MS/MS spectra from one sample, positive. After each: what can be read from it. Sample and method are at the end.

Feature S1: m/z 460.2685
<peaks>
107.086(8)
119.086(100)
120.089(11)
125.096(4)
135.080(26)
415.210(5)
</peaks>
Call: Formula C26H34O6 ([M+NH4]+), rings plus double bonds: 10. No structure assigned. Eluted at 4.9 min.
Peaks:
- m/z 415.210 C24H31O6+ (C2H7N lost)
- m/z 119.086 C9H11+
- m/z 107.086 C8H11+

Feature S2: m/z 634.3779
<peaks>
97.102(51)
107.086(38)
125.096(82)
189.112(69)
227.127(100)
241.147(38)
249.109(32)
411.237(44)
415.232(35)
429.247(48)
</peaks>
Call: Ion formula C31H56NO12+; adduct and structure open. (p = 0.99). Eluted at 5.0 min.
Peaks:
- m/z 429.247 C22H37O8+
- m/z 415.232 C21H35O8+
- m/z 411.237 C22H35O7+
- m/z 241.147 C16H19NO+•
- m/z 227.127 C12H19O4+
- m/z 189.112 C9H17O4+
- m/z 107.086 C8H11+
- m/z 97.102 C7H13+

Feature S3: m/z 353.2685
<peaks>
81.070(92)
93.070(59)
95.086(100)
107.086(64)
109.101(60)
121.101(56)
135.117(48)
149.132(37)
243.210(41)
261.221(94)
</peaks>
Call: Likely formula C21H36O4 ([M+H]+, ion C21H37O4+). Class: Fatty Acyls. (p = 0.96). Eluted at 5.1 min.
Peaks:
- m/z 261.221 C18H29O+ (C3H8O3 lost)
- m/z 243.210 C18H27+
- m/z 149.132 C11H17+
- m/z 135.117 C10H15+
- m/z 109.101 C8H13+
- m/z 107.086 C8H11+
- m/z 95.086 C7H11+
- m/z 93.070 C7H9+
- m/z 81.070 C6H9+

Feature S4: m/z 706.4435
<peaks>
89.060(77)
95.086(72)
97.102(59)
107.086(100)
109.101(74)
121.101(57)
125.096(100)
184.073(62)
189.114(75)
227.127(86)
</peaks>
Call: Level 4: C39H65NO8P+. Eluted at 5.2 min.
Peaks:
- m/z 227.127 C12H19O4+
- m/z 189.114 C12H15NO+•
- m/z 184.073 C5H15NO4P+
- m/z 109.101 C8H13+
- m/z 107.086 C8H11+
- m/z 97.102 C7H13+
- m/z 95.086 C7H11+

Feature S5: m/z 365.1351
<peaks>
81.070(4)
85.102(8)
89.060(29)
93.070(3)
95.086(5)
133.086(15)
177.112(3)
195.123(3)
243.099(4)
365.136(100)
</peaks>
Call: Likely formula C20H22O5 ([M+Na]+, ion C20H22NaO5+). (p = 0.92). Eluted at 5.5 min.
Peaks:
- m/z 365.136 C20H22NaO5+ precursor
- m/z 243.099 C13H16NaO3+
- m/z 95.086 C7H11+
- m/z 93.070 C7H9+
- m/z 85.102 C6H13+
- m/z 81.070 C6H9+

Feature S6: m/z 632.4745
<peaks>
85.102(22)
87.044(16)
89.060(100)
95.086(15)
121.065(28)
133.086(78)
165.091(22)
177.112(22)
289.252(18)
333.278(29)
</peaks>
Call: Likely formula C34H62O9 ([M+NH4]+, ion C34H66NO9+). (p = 0.94). Eluted at 5.7 min.
Peaks:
- m/z 333.278 C22H37O2+
- m/z 289.252 C20H33O+
- m/z 165.091 C10H13O2+
- m/z 121.065 C8H9O+
- m/z 95.086 C7H11+
- m/z 87.044 C4H7O2+
- m/z 85.102 C6H13+

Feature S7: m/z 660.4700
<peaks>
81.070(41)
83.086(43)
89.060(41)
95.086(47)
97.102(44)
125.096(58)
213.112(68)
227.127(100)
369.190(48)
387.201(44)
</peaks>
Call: Ion formula C35H66NO10+; adduct and structure open. Class: Glycerolipids. (p = 1.00). Eluted at 5.9 min.
Peaks:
- m/z 387.201 C19H31O8+
- m/z 227.127 C12H19O4+
- m/z 213.112 C11H17O4+
- m/z 97.102 C7H13+
- m/z 95.086 C7H11+
- m/z 83.086 C6H11+
- m/z 81.070 C6H9+

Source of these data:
Source given for the study: drinking fountain
Acquired on: Q Exactive
Preparation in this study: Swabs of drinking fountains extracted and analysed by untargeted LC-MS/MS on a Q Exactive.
Material: drinking fountain swab
Setting: public drinking fountain
Project: Wide MS Course Human Habitat Group 5
MassIVE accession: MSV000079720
